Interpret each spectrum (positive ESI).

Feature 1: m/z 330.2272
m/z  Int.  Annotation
81.0705  20  C6H9+
93.0704  16  C7H9+
95.0860  25  C7H11+
107.0859  21  C8H11+
109.1015  33  C8H13+
121.1014  27
123.0806  23
133.1013  17
135.1169  14  C10H15+ loss of C7H17NO5
151.0754  38  C9H11O2+ loss of C8H21NO3
153.0910  20
165.1274  25
211.1328  18
213.1638  40
231.1743  38  C16H23O+ loss of CH9NO4
235.1693  21
249.1848  90  C16H25O2+ loss of CH7NO3
259.1691  23  C17H23O2+ loss of H9NO3
267.1953  31  C16H27O3+ loss of CH5NO2
277.1797  100  C17H25O3+ loss of 2 H2O + NH3
295.1901  71  C17H27O4+ loss of H2O + NH3
313.2003  28
Which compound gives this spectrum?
Level 3: related to the [M+NH4]+ ion of Nephrosteranic acid, CCCCCCCCCCCC1OC(=O)C(C)C1C(=O)O, with +O -H2 (+13.9793 Da). 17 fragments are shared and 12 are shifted. Ion C17H32NO5+, neutral C17H28O5. The link is tentative. RT 477 s.

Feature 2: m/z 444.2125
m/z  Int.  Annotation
135.0804  5  C9H11O+
161.0960  6  C11H13O+
173.0961  19  C12H13O+
234.1123  100  C13H16NO3+
427.1860  24  C23H27N2O6+ loss of NH3
Annotation?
Composition C23H30N3O6+; not identified further. Class: Benzene and substituted derivatives. RT 484 s.

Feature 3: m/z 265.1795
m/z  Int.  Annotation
79.0548  14  C6H7+ loss of C10H18O3
81.0705  28  C6H9+ loss of C10H16O3
93.0704  20  C7H9+ loss of C9H16O3
95.0860  38  C7H11+ loss of C9H14O3
105.0702  14  C8H9+ loss of C8H16O3
107.0859  23  C8H11+ loss of C8H14O3
109.1015  27  C8H13+ loss of C8H12O3
119.0857  21  C9H11+ loss of C7H14O3
121.1012  21
123.0804  14
133.1012  16
135.0805  15  C9H11O+ loss of C7H14O2
139.0753  92  C8H11O2+ loss of C8H14O
145.1011  17  C11H13+ loss of C5H12O3
153.0909  52  C9H13O2+ loss of C7H12O
159.1167  19  C12H15+ loss of C4H10O3
201.1639  16  C15H21+ loss of CH2O2 + H2O
205.1221  32  C13H17O2+ loss of C3H8O
219.1379  20  C14H19O2+ loss of C2H6O
247.1330  22
247.1693  34  C16H23O2+ loss of H2O
265.1790  100  C16H25O3+ precursor
Annotation?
Composition C16H25O3+; not identified further. Possibly formed in the source. RT 475 s.

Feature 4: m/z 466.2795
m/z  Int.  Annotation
84.0449  13  C4H6NO+
85.0654  4  C5H9O+
102.0553  17  C4H8NO2+
124.0758  9  C7H10NO+
142.0862  9  C7H12NO2+
222.1492  6  C13H20NO2+
234.1487  12  C14H20NO2+
448.2692  100  C25H38NO6+ loss of H2O
466.2808  71  C25H40NO7+ precursor
Best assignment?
Composition C25H40NO7+; not identified further. RT 475 s.

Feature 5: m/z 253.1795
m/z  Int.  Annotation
81.0704  16  C6H9+ loss of C9H16O3
87.0810  13  C5H11O+ loss of C10H14O2
93.0704  12  C7H9+ loss of C8H16O3
95.0860  13  C7H11+ loss of C8H14O3
105.0703  7  C8H9+ loss of C7H16O3
107.0859  11  C8H11+ loss of C7H14O3
109.1015  9  C8H13+ loss of C7H12O3
119.0857  9  C9H11+ loss of C6H14O3
121.1014  9
123.0806  7
123.1170  8  C9H15+ loss of C6H10O3
133.1012  16
147.1169  7  C11H15+ loss of C4H10O3
149.0961  13  C10H13O+ loss of C5H12O2
167.1066  8  C10H15O2+ loss of C5H10O
169.0859  12  C9H13O3+ loss of C6H12
175.1481  9  C13H19+ loss of C2H6O3
211.1691  10  C13H23O2+ loss of C2H2O
225.1848  24  C14H25O2+ loss of CO
235.1337  10
235.1702  9  C15H23O2+ loss of H2O
253.1808  100  C15H25O3+ precursor
Best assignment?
Composition C15H25O3+; not identified further. RT 482 s.

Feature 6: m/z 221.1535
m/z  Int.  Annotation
81.0705  13  C6H9+ loss of C8H12O2
93.0704  13  C7H9+ loss of C7H12O2
95.0860  15  C7H11+ loss of C7H10O2
105.0702  17  C8H9+ loss of C6H12O2
107.0860  13  C8H11+ loss of C6H10O2
109.1015  10  C8H13+ loss of C6H8O2
119.0858  23  C9H11+ loss of C5H10O2
121.1014  13
123.0807  19
133.1013  20
137.0598  12  C8H9O2+ loss of C6H12
137.0962  10  C9H13O+ loss of C5H8O
147.1167  14  C11H15+ loss of C3H6O2
161.0962  19  C11H13O+ loss of C3H8O
161.1325  21  C12H17+ loss of C2H4O2
175.1118  14  C12H15O+ loss of C2H6O
175.1481  19  C13H19+ loss of CH2O2
179.1068  19  C11H15O2+ loss of C3H6
193.1587  100  C13H21O+ loss of CO
203.1066  14
203.1431  18  C14H19O+ loss of H2O
221.1533  61  C14H21O2+ precursor
Identity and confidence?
Composition C14H21O2+; not identified further. RT 478 s.

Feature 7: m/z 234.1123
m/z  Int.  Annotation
91.0546  6  C7H7+ loss of C6H9NO3
100.0397  17  C4H6NO2+ loss of C9H10O
105.0700  6  C8H9+ loss of C5H7NO3
107.0494  17  C7H7O+ loss of C6H9NO2
117.0701  11  C9H9+ loss of C4H7NO3
133.0648  4
135.0805  83  C9H11O+ loss of C4H5NO2
143.0856  4  C11H11+ loss of C2H5NO3
145.0648  17  C10H9O+ loss of C3H7NO2
145.1011  19  C11H13+ loss of C2H3NO3
147.0804  30  C10H11O+ loss of C3H5NO2
155.0855  14  C12H11+ loss of CH5NO3
161.0960  37  C11H13O+ loss of C2H3NO2
173.0960  100  C12H13O+ loss of CH3NO2
234.1123  70  C13H16NO3+ precursor
Annotation?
Level 3: related to the [M+H]+ ion of Metaxalone, Cc1cc(C)cc(OCC2CNC(=O)O2)c1, with +C (+12.0000 Da). 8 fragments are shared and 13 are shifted. Likely C13H15NO3, observed as [M+H]+. Treat the relationship as a lead only. Co-elutes with scan 2, which gives this ion as a fragment: possibly formed in the source. RT 487 s.

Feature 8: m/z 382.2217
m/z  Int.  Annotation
85.0653  40  C5H9O+
87.0446  12  C4H7O2+
95.0859  6  C7H11+
99.0809  28  C6H11O+
101.0601  5  C5H9O2+
113.0964  100  C7H13O+
115.0756  8  C6H11O2+
273.1846  8  C18H25O2+ loss of C2H7NO4
283.1693  4  C19H23O2+ loss of CH9NO4
291.1950  5
301.1798  11  C19H25O3+ loss of CH7NO3
319.1898  9
329.1738  7
347.1851  38  C20H27O5+ loss of H2O + NH3
365.1961  19  C20H29O6+ loss of NH3
What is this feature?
Ion C20H32NO6+, likely [M+NH4]+ of C20H28O6; structure open. RT 483 s.

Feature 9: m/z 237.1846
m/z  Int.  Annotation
81.0704  55  C6H9+ loss of C9H16O2
83.0497  28  C5H7O+ loss of C10H18O
83.0861  30  C6H11+ loss of C9H14O2
93.0703  50  C7H9+ loss of C8H16O2
95.0860  86  C7H11+ loss of C8H14O2
107.0859  64  C8H11+ loss of C7H14O2
109.1015  77  C8H13+ loss of C7H12O2
111.1171  48  C8H15+ loss of C7H10O2
119.0857  25  C9H11+ loss of C6H14O2
121.1014  55
133.1013  24
135.1168  42  C10H15+ loss of C5H10O2
149.1325  42  C11H17+ loss of C4H8O2
159.1167  32  C12H15+ loss of C3H10O2
173.1324  27  C13H17+ loss of C2H8O2
177.1273  31  C12H17O+ loss of C3H8O
179.1067  46  C11H15O2+ loss of C4H10
191.1429  66  C13H19O+ loss of C2H6O
194.0964  27
195.1379  32  C12H19O2+ loss of C3H6
219.1379  69
237.1839  100  C15H25O2+ precursor
Best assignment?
Composition C15H25O2+; not identified further. RT 492 s.

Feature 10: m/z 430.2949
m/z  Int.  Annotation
79.0548  7  C6H7+
81.0340  12  C5H5O+
81.0578  8
81.0704  9  C6H9+
91.0546  8  C7H7+
93.0703  15  C7H9+
94.0655  8  C6H8N+
95.0495  18  C6H7O+
95.0859  8  C7H11+
96.0811  100  C6H10N+
105.0702  7  C8H9+
107.0858  13  C8H11+
109.0650  19  C7H9O+
109.1014  10  C8H13+
112.0759  94  C6H10NO+
119.0856  9  C9H11+
121.0649  11  C8H9O+
121.1012  10
124.0757  11  C7H10NO+
126.0913  9  C7H12NO+
133.1011  7
430.2948  90  C26H40NO4+ precursor
Which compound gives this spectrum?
Composition C26H40NO4+; not identified further. RT 495 s.

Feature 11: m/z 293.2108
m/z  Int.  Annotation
81.0704  7  C6H9+
91.0546  6  C7H7+
93.0704  9  C7H9+
95.0860  76  C7H11+ loss of C11H18O3
105.0702  7  C8H9+ loss of C10H20O3
107.0858  9  C8H11+ loss of C10H18O3
109.1015  7  C8H13+ loss of C10H16O3
113.0964  11  C7H13O+ loss of C11H16O2
119.0857  20  C9H11+ loss of C9H18O3
121.1014  7
123.0805  7
133.1012  13
135.0804  58  C9H11O+ loss of C9H18O2
137.0961  12  C9H13O+ loss of C9H16O2
145.1011  10  C11H13+ loss of C7H16O3
151.1117  8  C10H15O+ loss of C8H14O2
159.1165  7  C12H15+ loss of C6H14O3
161.1323  5  C12H17+ loss of C6H12O3
163.1116  5  C11H15O+ loss of C7H14O2
275.1636  7
275.2000  9
293.2105  100  C18H29O3+ precursor
What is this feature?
Composition C18H29O3+; not identified further. RT 479 s.

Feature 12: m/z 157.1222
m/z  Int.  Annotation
79.0547  2  C6H7+ loss of C3H10O2
81.0703  4  C6H9+ loss of C3H8O2
83.0496  2  C5H7O+ loss of C4H10O
83.0860  5  C6H11+ loss of C3H6O2
85.1017  17  C6H13+ loss of C3H4O2
87.0811  1  C5H11O+ loss of C4H6O
91.0547  2  C7H7+ loss of C2H10O2
93.0704  9  C7H9+ loss of C2H8O2
95.0860  10  C7H11+ loss of C2H6O2
97.0653  9  C6H9O+ loss of C3H8O
97.1016  12  C7H13+ loss of C2H4O2
101.0600  2  C5H9O2+ loss of C4H8
111.0807  13  C7H11O+ loss of C2H6O
111.1170  5  C8H15+ loss of CH2O2
113.0965  7  C7H13O+ loss of C2H4O
121.1014  6
129.0701  4
129.0912  8  C7H13O2+ loss of C2H4
139.0755  3
139.1119  8  C9H15O+ loss of H2O
142.0779  7
157.1223  100  C9H17O2+ precursor
Best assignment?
Composition C9H17O2+; not identified further. RT 481 s.

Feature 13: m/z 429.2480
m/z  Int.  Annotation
153.0544  7  C8H9O3+
181.0493  15  C9H9O4+
191.1064  9  C12H15O2+
209.1170  57  C12H17O3+
219.1013  6  C13H15O3+
237.1118  100  C13H17O4+ loss of C9H20O4
293.1742  26
355.1745  8
411.2372  23
Best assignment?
Ion C22H37O8+, likely [M+H]+ of C22H36O8; structure open. RT 490 s.

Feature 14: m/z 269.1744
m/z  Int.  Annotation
79.0548  9  C6H7+ loss of C9H18O4
81.0704  21  C6H9+ loss of C9H16O4
83.0497  22  C5H7O+ loss of C10H18O3
85.0289  11  C4H5O2+ loss of C11H20O2
93.0703  19  C7H9+ loss of C8H16O4
95.0859  28  C7H11+ loss of C8H14O4
107.0858  16  C8H11+ loss of C7H14O4
109.1015  15  C8H13+ loss of C7H12O4
111.0443  100  C6H7O2+ loss of C9H18O2
121.1013  19
135.0805  11  C9H11O+ loss of C6H14O3
135.1168  13  C10H15+ loss of C5H10O4
163.1479  10  C12H19+ loss of C3H6O4
173.1324  12  C13H17+ loss of C2H8O4
177.1636  9  C13H21+ loss of C2H4O4
187.1480  15  C14H19+ loss of CH6O4
195.1742  36  C13H23O+ loss of C2H2O3
205.1586  13  C14H21O+ loss of CH2O2 + H2O
223.1690  33  C14H23O2+ loss of CH2O2
233.1534  17  C15H21O2+ loss of 2 H2O
251.1638  51  C15H23O3+ loss of H2O
269.1743  31  C15H25O4+ precursor
What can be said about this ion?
Composition C15H25O4+; not identified further. RT 487 s.

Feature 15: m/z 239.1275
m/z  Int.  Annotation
81.0704  4  C6H9+ loss of C7H10O4
95.0860  5  C7H11+ loss of C6H8O4
109.1015  4  C8H13+ loss of C5H6O4
123.0442  25  C7H7O2+ loss of C6H12O2
123.0805  6
137.0597  20  C8H9O2+ loss of C5H10O2
165.0546  100  C9H9O3+ loss of C4H10O
175.1481  6
179.1066  30  C11H15O2+ loss of C2H4O2
183.0652  29  C9H11O4+ loss of C4H8
193.1223  5  C12H17O2+ loss of CH2O2
193.1587  6
221.1176  8  C13H17O3+ loss of H2O
221.1532  12
239.1264  5  C13H19O4+ precursor
Identity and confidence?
Ion C13H19O4+, likely [M+H]+ of C13H18O4; structure open. RT 489 s.

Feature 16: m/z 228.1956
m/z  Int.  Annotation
81.0705  44  C6H9+ loss of C7H17NO2
83.0861  35  C6H11+ loss of C7H15NO2
91.0547  7  C7H7+ loss of C6H19NO2
93.0704  14  C7H9+ loss of C6H17NO2
95.0860  100  C7H11+ loss of C6H15NO2
97.0652  9  C6H9O+ loss of C7H17NO
97.1016  26  C7H13+ loss of C6H13NO2
105.0702  7  C8H9+ loss of C5H17NO2
107.0859  12  C8H11+ loss of C5H15NO2
109.1015  63  C8H13+ loss of C5H13NO2
111.0807  11  C7H11O+ loss of C6H15NO
119.0857  18  C9H11+ loss of C4H15NO2
123.1170  8  C9H15+ loss of C4H11NO2
133.1012  23
137.0961  8
147.1169  12  C11H15+ loss of C2H11NO2
149.1325  7  C11H17+ loss of C2H9NO2
151.1482  10  C11H19+ loss of C2H7NO2
175.1481  58  C13H19+ loss of 2 H2O + NH3
193.1587  24  C13H21O+ loss of H2O + NH3
211.1691  8  C13H23O2+ loss of NH3
228.1957  10  C13H26NO2+ precursor
Identity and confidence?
Composition C13H26NO2+; not identified further. RT 493 s.

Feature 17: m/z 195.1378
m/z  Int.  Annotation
81.0705  11  C6H9+ loss of C6H10O2
85.0653  16  C5H9O+ loss of C7H10O
91.0547  8  C7H7+ loss of C5H12O2
93.0704  38  C7H9+ loss of C5H10O2
95.0859  12  C7H11+ loss of C5H8O2
107.0859  36  C8H11+ loss of C4H8O2
109.1015  9  C8H13+ loss of C4H6O2
111.0807  21  C7H11O+ loss of C5H8O
119.0857  11  C9H11+ loss of C3H8O2
121.0650  34  C8H9O+ loss of C4H10O
121.1013  23
123.0806  11
135.0807  10  C9H11O+ loss of C3H8O
135.1169  100  C10H15+ loss of C2H4O2
137.0960  19  C9H13O+ loss of C3H6O
139.1117  40  C9H15O+ loss of C3H4O
149.0963  10  C10H13O+ loss of C2H6O
149.1325  69  C11H17+ loss of CH2O2
153.1274  37  C10H17O+ loss of C2H2O
159.1167  9  C12H15+ loss of 2 H2O
177.1274  40  C12H17O+ loss of H2O
195.1381  61  C12H19O2+ precursor
What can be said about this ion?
Composition C12H19O2+; not identified further. RT 493 s.

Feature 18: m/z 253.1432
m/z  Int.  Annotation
81.0704  15  C6H9+ loss of C8H12O4
87.0809  17  C5H11O+ loss of C9H10O3
93.0704  9  C7H9+ loss of C7H12O4
95.0860  12  C7H11+ loss of C7H10O4
99.0808  19  C6H11O+ loss of C8H10O3
107.0858  9  C8H11+ loss of C6H10O4
109.0651  18  C7H9O+ loss of C7H12O3
109.1015  9  C8H13+ loss of C6H8O4
121.1014  8
127.0755  16  C7H11O2+ loss of C7H10O2
133.1012  10
149.0960  16  C10H13O+ loss of C4H8O3
151.0753  12  C9H11O2+ loss of C5H10O2
167.1066  12  C10H15O2+ loss of C4H6O2
169.0859  12  C9H13O3+ loss of C5H8O
179.0703  26  C10H11O3+ loss of C4H10O
197.0808  63  C10H13O4+ loss of C4H8
207.1379  96  C13H19O2+ loss of CH2O2
217.1225  9  C14H17O2+ loss of 2 H2O
235.1327  18  C14H19O3+ loss of H2O
235.1692  12
253.1432  100  C14H21O4+ precursor
What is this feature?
Ion C14H21O4+, likely [M+H]+ of C14H20O4; structure open. RT 485 s.

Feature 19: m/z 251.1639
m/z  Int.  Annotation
79.0548  11  C6H7+ loss of C9H16O3
81.0704  18  C6H9+ loss of C9H14O3
83.0497  32  C5H7O+ loss of C10H16O2
85.0289  10  C4H5O2+ loss of C11H18O
91.0547  8  C7H7+ loss of C8H16O3
93.0703  22  C7H9+ loss of C8H14O3
95.0859  22  C7H11+ loss of C8H12O3
97.0652  9  C6H9O+ loss of C9H14O2
99.0444  10  C5H7O2+ loss of C10H16O
107.0858  17  C8H11+ loss of C7H12O3
109.1014  11  C8H13+ loss of C7H10O3
111.0443  100  C6H7O2+ loss of C9H16O
121.1013  17
125.0598  9  C7H9O2+ loss of C8H14O
131.0855  9  C10H11+ loss of C5H12O3
135.1168  9  C10H15+ loss of C5H8O3
145.1011  9  C11H13+ loss of C4H10O3
187.1480  9  C14H19+ loss of CH2O2 + H2O
195.1742  17  C13H23O+ loss of C2O2
223.1690  12  C14H23O2+ loss of CO
233.1533  9  C15H21O2+ loss of H2O
251.1633  16  C15H23O3+ precursor
Annotation?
Composition C15H23O3+; not identified further. May be an in-source fragment of scan 14. RT 486 s.

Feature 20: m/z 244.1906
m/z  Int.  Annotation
81.0705  4  C6H9+ loss of C7H17NO3
93.0703  6  C7H9+ loss of C6H17NO3
95.0860  5  C7H11+ loss of C6H15NO3
107.0858  6  C8H11+ loss of C5H15NO3
133.1012  5
149.1325  19  C11H17+ loss of C2H9NO3
151.1117  34  C10H15O+ loss of C3H11NO2
163.1480  11  C12H19+ loss of CH7NO3
173.1325  8  C13H17+ loss of H9NO3
191.1430  27  C13H19O+ loss of 2 H2O + NH3
209.1535  100  C13H21O2+ loss of H2O + NH3
227.1640  11  C13H23O3+ loss of NH3
Annotation?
Ion C13H26NO3+, likely [M+NH4]+ of C13H22O3; structure open. RT 483 s.

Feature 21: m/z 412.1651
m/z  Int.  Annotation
91.0547  5  C7H7+ benzyl/tropylium
107.0495  43  C7H7O+ hydroxybenzyl
200.0818  16  C11H10N3O+
261.1020  7  C17H13N2O+ loss of C8H9NO2
278.1286  79  C17H16N3O+ loss of C8H6O2
288.1129  10  C18H14N3O+ loss of C7H8O2
412.1653  100  C25H22N3O3+ precursor
What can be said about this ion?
[M+H]+ of Coelenteramide (C25H21N3O3); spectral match. c1(Cc2ccccc2)nc(-c2ccc(O)cc2)cnc1N=C(O)Cc1ccc(O)cc1. RT 475 s.

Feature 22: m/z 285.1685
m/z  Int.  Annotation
165.0910  11  C10H13O2+ loss of C5H12O3
165.1274  5  C11H17O+ loss of C4H8O4
207.1379  34  C13H19O2+ loss of C2H6O3
211.0963  11  C11H15O4+ loss of C4H10O
249.1483  100  C15H21O3+ loss of 2 H2O
267.1588  39  C15H23O4+ loss of H2O
285.1670  40  C15H25O5+ precursor
Which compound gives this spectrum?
Best ion formula, uncertain: C15H25O5+. Another ion of the same compound would help confirm this. RT 480 s.

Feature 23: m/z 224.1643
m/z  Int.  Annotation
81.0705  7  C6H9+ loss of C7H13NO2
95.0859  5  C7H11+ loss of C6H11NO2
137.1325  6  C10H17+ loss of C3H5NO2
149.0234  3
150.0267  6
150.0911  3  C9H12NO+ loss of C4H10O
152.1069  4  C9H14NO+ loss of C4H8O
163.0991  4
164.1069  23  C10H14NO+ loss of C3H8O
165.1272  3  C11H17O+ loss of C2H5NO
178.1221  5  C11H16NO+ loss of C2H6O
183.1379  4  C11H19O2+ loss of C2H3N
206.1539  71  C13H20NO+ loss of H2O
224.1644  100  C13H22NO2+ precursor
Which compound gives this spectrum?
Composition C13H22NO2+; not identified further. RT 479 s.

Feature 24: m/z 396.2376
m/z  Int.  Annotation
81.0704  6  C6H9+
83.0497  100  C5H7O+
93.0703  7  C7H9+
95.0496  16  C6H7O+
95.0860  21  C7H11+
97.0652  6  C6H9O+
107.0859  14  C8H11+
109.1015  6  C8H13+
115.0756  14  C6H11O2+
121.1013  14
123.0806  15
137.0961  6  C9H13O+
139.1117  15  C9H15O+
140.1069  10  C8H14NO+
143.0702  10  C7H11O3+
161.0959  6  C11H13O+
163.1116  11  C11H15O+
165.0910  33  C10H13O2+
179.1429  33  C12H19O+
360.2172  8  C21H30NO4+ loss of 2 H2O
378.2283  10  C21H32NO5+ loss of H2O
396.2390  17  C21H34NO6+ precursor
Best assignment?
Composition C21H34NO6+; not identified further. RT 487 s.

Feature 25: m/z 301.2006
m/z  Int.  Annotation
81.0704  55  C6H9+
93.0704  19  C7H9+
95.0860  73  C7H11+
97.1015  15  C7H13+
107.0858  20  C8H11+ loss of C8H18O5
109.1014  53  C8H13+ loss of C8H16O5
119.0857  21  C9H11+ loss of C7H18O5
121.1013  27
123.1170  17  C9H15+ loss of C7H14O5
131.0855  14  C10H11+ loss of C6H18O5
133.1012  16
135.1168  26  C10H15+ loss of C6H14O5
137.0961  18  C9H13O+ loss of C7H16O4
139.0753  85  C8H11O2+ loss of C8H18O3
145.1010  21  C11H13+ loss of C5H16O5
153.0909  49  C9H13O2+ loss of C7H16O3
201.1637  66  C15H21+ loss of CH8O5
219.1742  50  C15H23O+ loss of CH6O4
237.1847  100  C15H25O2+ loss of CH2O2 + H2O
247.1690  28  C16H23O2+ loss of 3 H2O
265.1797  60  C16H25O3+ loss of 2 H2O
283.1928  16
Identity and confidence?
Ion C16H29O5+, likely [M+H]+ of C16H28O5; structure open. RT 475 s.
Structure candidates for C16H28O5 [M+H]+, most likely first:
O=C(O)CCCCCCCC(=O)CCCCCCC(=O)O (in silico) 11%
other 89%

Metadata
Source given for the study: environmental samples
Instrument: Q Exactive
This injection: storage ph: 7; material: seawater extracted on PPL resin; dose: 10 ng; time: 20 h; setting: coastal seawater pier; treatment: xenobiotic mix spike
Study: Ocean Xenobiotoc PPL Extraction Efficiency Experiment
